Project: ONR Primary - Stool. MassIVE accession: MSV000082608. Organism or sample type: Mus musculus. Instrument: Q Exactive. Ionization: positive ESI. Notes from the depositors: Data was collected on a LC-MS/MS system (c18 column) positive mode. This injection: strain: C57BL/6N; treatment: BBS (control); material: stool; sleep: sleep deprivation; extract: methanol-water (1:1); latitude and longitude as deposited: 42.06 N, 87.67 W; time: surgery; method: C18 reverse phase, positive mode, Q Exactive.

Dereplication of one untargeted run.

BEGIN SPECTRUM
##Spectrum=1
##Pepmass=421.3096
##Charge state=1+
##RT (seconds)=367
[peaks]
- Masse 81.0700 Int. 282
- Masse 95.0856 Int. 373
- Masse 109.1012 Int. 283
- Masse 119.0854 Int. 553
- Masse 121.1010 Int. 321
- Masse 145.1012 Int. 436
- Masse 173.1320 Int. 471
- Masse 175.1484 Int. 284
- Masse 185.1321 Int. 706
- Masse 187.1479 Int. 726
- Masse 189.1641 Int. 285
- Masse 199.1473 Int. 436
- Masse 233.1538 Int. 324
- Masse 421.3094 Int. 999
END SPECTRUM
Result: The ion is C29H41O2+. Estimated probability 0.99.

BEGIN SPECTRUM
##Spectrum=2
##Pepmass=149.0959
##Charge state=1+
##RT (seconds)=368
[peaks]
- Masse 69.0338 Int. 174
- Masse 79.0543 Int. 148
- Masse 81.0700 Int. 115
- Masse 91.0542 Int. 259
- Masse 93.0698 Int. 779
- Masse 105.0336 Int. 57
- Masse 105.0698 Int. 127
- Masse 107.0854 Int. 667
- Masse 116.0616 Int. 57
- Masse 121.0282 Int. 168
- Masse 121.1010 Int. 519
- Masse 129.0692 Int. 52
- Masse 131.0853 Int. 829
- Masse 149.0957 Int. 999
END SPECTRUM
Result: The ion is C10H13O+. Estimated probability 1.00.

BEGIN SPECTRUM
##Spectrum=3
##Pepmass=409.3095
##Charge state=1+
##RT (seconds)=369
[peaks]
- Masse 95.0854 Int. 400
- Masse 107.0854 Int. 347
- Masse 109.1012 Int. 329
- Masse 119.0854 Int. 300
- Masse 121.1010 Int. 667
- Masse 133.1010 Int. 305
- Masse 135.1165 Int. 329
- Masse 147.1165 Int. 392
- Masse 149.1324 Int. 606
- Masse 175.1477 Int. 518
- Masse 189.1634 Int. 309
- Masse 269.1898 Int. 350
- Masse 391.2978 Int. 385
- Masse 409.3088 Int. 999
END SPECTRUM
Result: The ion is C28H41O2+. Estimated probability 1.00.

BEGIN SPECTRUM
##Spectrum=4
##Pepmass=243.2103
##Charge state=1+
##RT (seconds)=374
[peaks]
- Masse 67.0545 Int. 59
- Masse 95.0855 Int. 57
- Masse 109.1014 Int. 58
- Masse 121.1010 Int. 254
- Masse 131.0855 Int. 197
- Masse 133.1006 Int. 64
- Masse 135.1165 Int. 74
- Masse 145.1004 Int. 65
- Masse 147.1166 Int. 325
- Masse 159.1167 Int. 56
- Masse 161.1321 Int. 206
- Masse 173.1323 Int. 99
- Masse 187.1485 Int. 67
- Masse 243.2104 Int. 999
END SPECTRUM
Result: The ion is C18H27+. Estimated probability 1.00.
Possible structures for C18H28O [M+H-H2O]+ (probability): 0.04 CCC=CCC=CCC=CC=CC(O)CC=CCC (in silico); 0.03 CCC=CCC=CC=CC(O)CC=CCC=CCC (in silico); 0.03 CCC=CCC=CCC=CCC=CC=CC(O)CC (in silico); 0.90 not listed

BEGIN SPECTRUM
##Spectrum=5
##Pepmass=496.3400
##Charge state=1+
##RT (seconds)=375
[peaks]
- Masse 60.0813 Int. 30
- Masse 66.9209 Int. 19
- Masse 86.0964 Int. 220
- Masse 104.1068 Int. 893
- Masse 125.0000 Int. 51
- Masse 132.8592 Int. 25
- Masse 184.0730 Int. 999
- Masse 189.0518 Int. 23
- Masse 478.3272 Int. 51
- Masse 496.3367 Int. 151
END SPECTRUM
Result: Fragments are those of a lysophosphatidylcholine. Mass fits LPC 16:0, C24H50NO7P, as [M+H]+. Branching and the place of the chain on the backbone are not determined.
